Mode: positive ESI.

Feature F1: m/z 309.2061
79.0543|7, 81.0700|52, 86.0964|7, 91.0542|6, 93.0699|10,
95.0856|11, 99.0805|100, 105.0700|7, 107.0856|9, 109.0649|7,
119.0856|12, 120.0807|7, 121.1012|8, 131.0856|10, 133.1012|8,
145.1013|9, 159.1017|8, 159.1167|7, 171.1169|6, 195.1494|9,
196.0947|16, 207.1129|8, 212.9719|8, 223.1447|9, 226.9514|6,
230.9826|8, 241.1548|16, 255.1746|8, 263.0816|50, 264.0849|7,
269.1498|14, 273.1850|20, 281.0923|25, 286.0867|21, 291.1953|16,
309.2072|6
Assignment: The ion is C18H29O4+. Confidence 1.00. Retention time: 4.0 min.
Annotated peaks: 309.2072 C18H29O4+ precursor; 291.1953 C18H27O3+ (H2O lost); 273.1850 C18H25O2+ (2 H2O lost); 255.1746 C18H23O+ (3 H2O lost); 159.1167 C12H15+; 159.1017 C8H15O3+; 145.1013 C11H13+; 133.1012 C10H13+; 131.0856 C10H11+; 119.0856 C9H11+; 109.0649 C7H9O+; 107.0856 C8H11+; 105.0700 C8H9+; 99.0805 C6H11O+; 95.0856 C7H11+; 93.0699 C7H9+; 91.0542 C7H7+; 81.0700 C6H9+; 79.0543 C6H7+

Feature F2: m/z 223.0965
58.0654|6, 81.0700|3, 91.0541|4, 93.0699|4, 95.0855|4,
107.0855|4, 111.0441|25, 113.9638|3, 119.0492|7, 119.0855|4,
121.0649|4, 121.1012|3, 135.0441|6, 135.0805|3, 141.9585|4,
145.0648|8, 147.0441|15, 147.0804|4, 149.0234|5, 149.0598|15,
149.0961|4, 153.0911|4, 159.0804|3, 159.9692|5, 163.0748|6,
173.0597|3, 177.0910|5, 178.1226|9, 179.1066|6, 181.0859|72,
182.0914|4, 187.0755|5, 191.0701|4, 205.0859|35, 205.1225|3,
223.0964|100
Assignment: The ion is C12H15O4+. Confidence 1.00. Retention time: 4.2 min.
Annotated peaks: 223.0964 C12H15O4+ precursor; 205.0859 C12H13O3+ (H2O lost); 191.0701 C11H11O3+ (CH4O lost); 187.0755 C12H11O2+ (2 H2O lost); 181.0859 C10H13O3+ (C2H2O lost); 179.1066 C11H15O2+ (CO2 lost); 177.0910 C11H13O2+ (CH2O2 lost); 173.0597 C11H9O2+ (CH6O2 lost); 163.0748 C10H11O2+ (C2H4O2 lost); 153.0911 C9H13O2+ (C3H2O2 lost); 149.0961 C10H13O+ (C2H2O3 lost); 149.0598 C9H9O2+ (C3H6O2 lost); 149.0234 C8H5O3+ (C4H10O lost); 147.0804 C10H11O+ (C2H4O3 lost); 147.0441 C9H7O2+ (C3H8O2 lost); 145.0648 C10H9O+ (C2H6O3 lost); 135.0805 C9H11O+ (C3H4O3 lost); 135.0441 C8H7O2+ (C4H8O2 lost); 121.0649 C8H9O+; 119.0855 C9H11+; 119.0492 C8H7O+; 111.0441 C6H7O2+; 107.0855 C8H11+; 95.0855 C7H11+; 93.0699 C7H9+; 91.0541 C7H7+; 81.0700 C6H9+

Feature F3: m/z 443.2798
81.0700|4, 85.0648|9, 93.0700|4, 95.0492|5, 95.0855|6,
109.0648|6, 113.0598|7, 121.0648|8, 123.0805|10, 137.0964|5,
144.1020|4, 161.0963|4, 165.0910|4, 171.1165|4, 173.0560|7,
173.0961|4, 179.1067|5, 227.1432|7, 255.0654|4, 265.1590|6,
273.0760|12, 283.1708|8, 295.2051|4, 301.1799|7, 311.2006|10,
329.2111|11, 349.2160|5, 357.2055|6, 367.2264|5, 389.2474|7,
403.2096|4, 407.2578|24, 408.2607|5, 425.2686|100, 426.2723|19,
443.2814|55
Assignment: The ion is C27H39O5+. Confidence 1.00. Retention time: 4.2 min.
Annotated peaks: 443.2814 C27H39O5+ precursor; 425.2686 C27H37O4+ (H2O lost); 407.2578 C27H35O3+ (2 H2O lost); 389.2474 C27H33O2+ (3 H2O lost); 367.2264 C24H31O3+ (C3H8O2 lost); 357.2055 C22H29O4+ (C5H10O lost); 349.2160 C24H29O2+ (C3H10O3 lost); 329.2111 C21H29O3+; 311.2006 C21H27O2+; 301.1799 C19H25O3+; 295.2051 C21H27O+; 273.0760 C15H13O5+; 265.1590 C19H21O+; 227.1432 C16H19O+; 179.1067 C11H15O2+; 173.0961 C12H13O+; 171.1165 C13H15+; 165.0910 C10H13O2+; 137.0964 C9H13O+; 123.0805 C8H11O+; 121.0648 C8H9O+; 113.0598 C6H9O2+; 109.0648 C7H9O+; 95.0855 C7H11+; 95.0492 C6H7O+; 85.0648 C5H9O+

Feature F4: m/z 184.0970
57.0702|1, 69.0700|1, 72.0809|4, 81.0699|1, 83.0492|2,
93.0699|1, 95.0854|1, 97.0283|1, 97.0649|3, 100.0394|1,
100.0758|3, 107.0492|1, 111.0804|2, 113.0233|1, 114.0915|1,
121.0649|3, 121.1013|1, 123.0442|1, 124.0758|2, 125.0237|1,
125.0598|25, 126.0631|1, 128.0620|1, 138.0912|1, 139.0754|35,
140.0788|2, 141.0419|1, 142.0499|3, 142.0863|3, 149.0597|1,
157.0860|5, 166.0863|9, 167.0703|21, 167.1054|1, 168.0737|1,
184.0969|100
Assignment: Likely formula C9H13NO3 ([M+H]+, ion C9H14NO3+). Confidence 0.93. Retention time: 4.2 min.
Annotated peaks: 184.0969 C9H14NO3+ precursor; 167.0703 C9H11O3+ (NH3 lost); 166.0863 C9H12NO2+ (H2O lost); 157.0860 C8H13O3+ (HCN lost); 142.0863 C7H12NO2+ (C2H2O lost); 142.0499 C6H8NO3+ (C3H6 lost); 139.0754 C8H11O2+ (CH3NO lost); 125.0598 C7H9O2+ (C2H5NO lost); 124.0758 C7H10NO+ (C2H4O2 lost); 121.0649 C8H9O+ (CH5NO2 lost); 111.0804 C7H11O+ (C2H3NO2 lost); 100.0758 C5H10NO+ (C4H4O2 lost); 97.0649 C6H9O+ (C3H5NO2 lost); 93.0699 C7H9+ (C2H5NO3 lost); 83.0492 C5H7O+; 72.0809 C4H10N+
Possible structures for C9H13NO3 [M+H]+ (probability): 3-Aipta, CC(=O)C1=C(O)C(C(C)C)NC1=O 0.15; other 0.85

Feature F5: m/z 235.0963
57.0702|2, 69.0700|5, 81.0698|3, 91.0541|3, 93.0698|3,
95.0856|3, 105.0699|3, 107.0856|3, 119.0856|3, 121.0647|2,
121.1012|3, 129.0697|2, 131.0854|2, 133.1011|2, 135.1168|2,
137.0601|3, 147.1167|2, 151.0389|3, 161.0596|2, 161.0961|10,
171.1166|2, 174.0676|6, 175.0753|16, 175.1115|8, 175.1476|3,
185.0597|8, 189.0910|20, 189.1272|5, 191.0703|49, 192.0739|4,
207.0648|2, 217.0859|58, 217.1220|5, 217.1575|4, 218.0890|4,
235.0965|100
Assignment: Likely formula C13H14O4 ([M+H]+, ion C13H15O4+). Confidence 0.82. Retention time: 4.1 min.
Annotated peaks: 235.0965 C13H15O4+ precursor; 217.0859 C13H13O3+ (H2O lost); 207.0648 C11H11O4+ (C2H4 lost); 191.0703 C11H11O3+ (C2H4O lost); 189.0910 C12H13O2+ (CH2O2 lost); 185.0597 C12H9O2+ (CH6O2 lost); 175.0753 C11H11O2+ (C2H4O2 lost); 161.0961 C11H13O+ (C2H2O3 lost); 161.0596 C10H9O2+ (C3H6O2 lost); 151.0389 C8H7O3+ (C5H8O lost); 137.0601 C8H9O2+ (C5H6O2 lost); 133.1011 C10H13+; 119.0856 C9H11+; 107.0856 C8H11+; 105.0699 C8H9+; 95.0856 C7H11+; 93.0698 C7H9+; 91.0541 C7H7+; 81.0698 C6H9+; 69.0700 C5H9+

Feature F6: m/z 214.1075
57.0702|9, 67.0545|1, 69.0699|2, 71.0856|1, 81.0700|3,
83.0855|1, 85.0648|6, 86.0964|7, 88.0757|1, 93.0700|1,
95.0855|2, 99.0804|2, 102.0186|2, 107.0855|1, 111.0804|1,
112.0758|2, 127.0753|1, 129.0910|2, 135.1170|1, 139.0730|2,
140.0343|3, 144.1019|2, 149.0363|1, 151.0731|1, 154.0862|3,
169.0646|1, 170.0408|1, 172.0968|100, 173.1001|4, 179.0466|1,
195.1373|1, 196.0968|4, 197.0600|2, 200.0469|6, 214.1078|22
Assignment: The ion is C10H16NO4+. Confidence 1.00. Retention time: 4.1 min.
Annotated peaks: 214.1078 C10H16NO4+ precursor; 196.0968 C10H14NO3+ (H2O lost); 172.0968 C8H14NO3+ (C2H2O lost); 86.0964 C5H12N+; 85.0648 C5H9O+; 57.0702 C4H9+

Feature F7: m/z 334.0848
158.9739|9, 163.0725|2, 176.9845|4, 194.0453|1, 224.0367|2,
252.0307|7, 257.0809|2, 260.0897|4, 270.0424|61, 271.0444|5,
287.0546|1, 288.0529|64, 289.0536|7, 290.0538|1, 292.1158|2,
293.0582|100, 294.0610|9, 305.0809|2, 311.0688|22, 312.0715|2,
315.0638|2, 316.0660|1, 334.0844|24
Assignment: Unknown. Retention time: 4.1 min.

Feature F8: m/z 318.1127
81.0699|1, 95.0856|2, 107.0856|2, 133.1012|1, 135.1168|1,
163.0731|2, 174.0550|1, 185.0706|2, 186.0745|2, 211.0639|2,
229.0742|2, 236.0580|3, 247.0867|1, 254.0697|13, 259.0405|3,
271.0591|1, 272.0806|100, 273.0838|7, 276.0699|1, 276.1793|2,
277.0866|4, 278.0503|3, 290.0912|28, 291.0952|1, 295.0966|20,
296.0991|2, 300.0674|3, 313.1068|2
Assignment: Not annotated. Retention time: 4.1 min.

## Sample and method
Organism: Alternaria
Mass spectrometer: Q Exactive
Preparation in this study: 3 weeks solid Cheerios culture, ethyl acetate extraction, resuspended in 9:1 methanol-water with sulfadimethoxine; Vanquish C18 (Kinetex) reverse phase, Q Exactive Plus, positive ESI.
Material: fungal culture extract
Extract: ethyl acetate
Time: 3 weeks
Method: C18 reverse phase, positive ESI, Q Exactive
Data set: Chemical and Genetic Fungal Diversity
